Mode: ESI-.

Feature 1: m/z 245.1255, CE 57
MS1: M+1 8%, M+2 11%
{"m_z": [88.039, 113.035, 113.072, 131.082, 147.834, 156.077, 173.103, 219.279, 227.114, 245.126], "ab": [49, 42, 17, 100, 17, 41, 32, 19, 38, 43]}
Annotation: Likely formula C9H18N4O4 ([M-H]-, ion C9H17N4O4-). Class: Carboxylic acids and derivatives. Retention time: 3.0 min.
Ranked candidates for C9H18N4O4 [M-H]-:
  N-omega-carboxyethyl-arginine, CC(NC(N)=NCCCC(N)C(=O)O)C(=O)O 0.11
  N=C(NCCCC(N)C(=O)O)NCCC(=O)O (in silico) 0.05
  CC(O)C(=O)NC(N)=NCCCC(N)C(=O)O (in silico) 0.04
  other 0.80
Peak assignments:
  88.039 = C3H6NO2- loss of C6H11N3O2
  113.035 = C4H5N2O2- loss of C5H12N2O2
  113.072 = C5H9N2O- loss of C4H8N2O3
  131.082 = C5H11N2O2- loss of C4H6N2O2
  156.077 = C6H10N3O2- loss of C3H7NO2
  173.103 = C6H13N4O2- loss of C3H4O2
  227.114 = C9H15N4O3- loss of H2O
  245.126 = C9H17N4O4- precursor

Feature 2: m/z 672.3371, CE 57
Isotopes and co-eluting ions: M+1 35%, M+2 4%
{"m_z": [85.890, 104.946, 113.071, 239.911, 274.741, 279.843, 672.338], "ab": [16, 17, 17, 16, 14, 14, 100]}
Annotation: Unknown. Retention time: 2.6 min.

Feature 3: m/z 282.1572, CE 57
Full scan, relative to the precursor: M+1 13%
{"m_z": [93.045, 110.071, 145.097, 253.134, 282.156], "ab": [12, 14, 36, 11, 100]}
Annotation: Likely formula C12H21N5O3 ([M-H]-, ion C12H20N5O3-). Class: Carboxylic acids and derivatives. Retention time: 3.1 min.
Ranked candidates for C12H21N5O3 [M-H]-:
  Histidinyl-Lysine, NCCCCC(NC(=O)C(N)Cc1c[nH]cn1)C(=O)O 0.11
  lysylhistidine, NCCCCC(N)C(=O)NC(Cc1cnc[nH]1)C(=O)O 0.06
  NC(CCCCNC(=O)C(N)Cc1cnc[nH]1)C(=O)O (in silico) 0.03
  other 0.80
Peak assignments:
  93.045 = C5H5N2- loss of C7H15N3O3
  110.071 = C5H8N3- loss of C7H12N2O3
  145.097 = C6H13N2O2- loss of C6H7N3O
  282.156 = C12H20N5O3- precursor

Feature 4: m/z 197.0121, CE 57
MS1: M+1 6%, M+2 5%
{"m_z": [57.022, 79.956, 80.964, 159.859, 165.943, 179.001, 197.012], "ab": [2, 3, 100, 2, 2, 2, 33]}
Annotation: Likely formula C5H10O6S ([M-H]-, ion C5H9O6S-). Retention time: 2.5 min.
Ranked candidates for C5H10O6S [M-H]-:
  2-hydroxy-5-sulfopentanoic acid, O=C(O)C(O)CCCS(=O)(=O)O 0.09
  5-hydroxy-3-sulfopentanoic acid, O=C(O)CC(CCO)S(=O)(=O)O 0.04
  3-hydroxy-4-methoxy-4-oxobutane-1-sulfonic acid, COC(=O)C(O)CCS(=O)(=O)O 0.03
  O=C(O)CCCC(O)S(=O)(=O)O (in silico) 0.03
  other 0.81
Peak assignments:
  80.964 = HO3S- loss of C5H8O3
  197.012 = C5H9O6S- precursor

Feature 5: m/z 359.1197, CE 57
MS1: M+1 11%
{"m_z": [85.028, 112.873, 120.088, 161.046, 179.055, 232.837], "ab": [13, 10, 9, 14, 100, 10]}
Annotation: Ion formula C12H23O12-; adduct and structure open. Class: Organooxygen compounds. Retention time: 2.7 min.
Peak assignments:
  85.028 = C4H5O2-
  161.046 = C6H9O5- loss of C6H14O7
  179.055 = C6H11O6- loss of C6H12O6

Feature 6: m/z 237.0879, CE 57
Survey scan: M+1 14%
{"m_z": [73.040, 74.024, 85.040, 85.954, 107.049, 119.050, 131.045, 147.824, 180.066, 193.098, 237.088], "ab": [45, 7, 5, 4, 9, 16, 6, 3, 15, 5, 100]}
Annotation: [M-H]-, C11H14N2O4, OC(CN)=NC(Cc1ccc(O)cc1)C(=O)O, Gly-Tyr [level 2]. Belongs to Organic acids and derivatives > Carboxylic acids and derivatives. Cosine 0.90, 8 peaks. Retention time: 2.7 min.
Peak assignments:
  73.040 = C2H5N2O- loss of C9H8O3
  74.024 = C2H4NO2- glycinate
  85.040 = C3H5N2O- loss of C8H8O3
  107.049 = C7H7O- from *Cc1ccc(O)cc1
  119.050 = C8H7O- loss of C3H6N2O3
  131.045 = C4H7N2O3- from *C(N=C(O)CN)C(=O)O
  180.066 = C9H10NO3- loss of C2H3NO
  193.098 = C10H13N2O2- loss of CO2
  237.088 = C11H13N2O4- precursor

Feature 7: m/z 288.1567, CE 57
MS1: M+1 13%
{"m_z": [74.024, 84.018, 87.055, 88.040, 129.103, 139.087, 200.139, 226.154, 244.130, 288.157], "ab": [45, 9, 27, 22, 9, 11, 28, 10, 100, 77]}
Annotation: Likely formula C12H23N3O5 ([M-H]-, ion C12H22N3O5-). Retention time: 2.7 min.
Ranked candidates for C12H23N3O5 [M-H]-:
  Gly-Ile-Thr, CCC(C)C(NC(=O)CN)C(=O)NC(C(=O)O)C(C)O 0.09
  Leu-Gly-Thr, CC(C)CC(N)C(=O)NCC(=O)NC(C(=O)O)C(C)O 0.05
  Gly-Leu-Thr, CC(C)CC(NC(=O)CN)C(=O)NC(C(=O)O)C(C)O 0.03
  other 0.83
Peak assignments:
  74.024 = C2H4NO2-
  87.055 = C3H7N2O-
  88.040 = C3H6NO2-
  129.103 = C6H13N2O- loss of C6H9NO4
  139.087 = C7H11N2O- loss of C5H11NO4
  200.139 = C9H18N3O2- loss of C3H4O3
  226.154 = C11H20N3O2- loss of CH2O3
  244.130 = C10H18N3O4- loss of C2H4O
  288.157 = C12H22N3O5- precursor

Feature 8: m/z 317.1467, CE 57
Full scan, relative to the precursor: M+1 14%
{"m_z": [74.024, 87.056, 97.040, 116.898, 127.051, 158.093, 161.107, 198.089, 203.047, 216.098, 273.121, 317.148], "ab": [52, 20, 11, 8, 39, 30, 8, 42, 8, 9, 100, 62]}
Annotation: Likely formula C12H22N4O6 ([M-H]-, ion C12H21N4O6-). Retention time: 2.9 min.
Ranked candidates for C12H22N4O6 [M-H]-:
  Ala-Gln-Thr, CC(N)C(=O)NC(CCC(N)=O)C(=O)NC(C(=O)O)C(C)O 0.07
  Gln-Ala-Thr, CC(NC(=O)C(N)CCC(N)=O)C(=O)NC(C(=O)O)C(C)O 0.03
  other 0.90
Peak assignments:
  74.024 = C2H4NO2-
  87.056 = C3H7N2O-
  97.040 = C4H5N2O-
  127.051 = C5H7N2O2- loss of C7H14N2O4
  158.093 = C6H12N3O2- loss of C6H9NO4
  161.107 = C10H13N2- loss of C2H8N2O6
  216.098 = C8H14N3O4- loss of C4H7NO2
  273.121 = C10H17N4O5- loss of C2H4O

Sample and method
Acquired on: Thermo Q Exactive HF hybrid Orbitrap
Dose: 20 µM
Run type: medium control
Medium: Brain Heart Infusion
Material: bacterial growth medium
Treatment: Mirtazapine
Title: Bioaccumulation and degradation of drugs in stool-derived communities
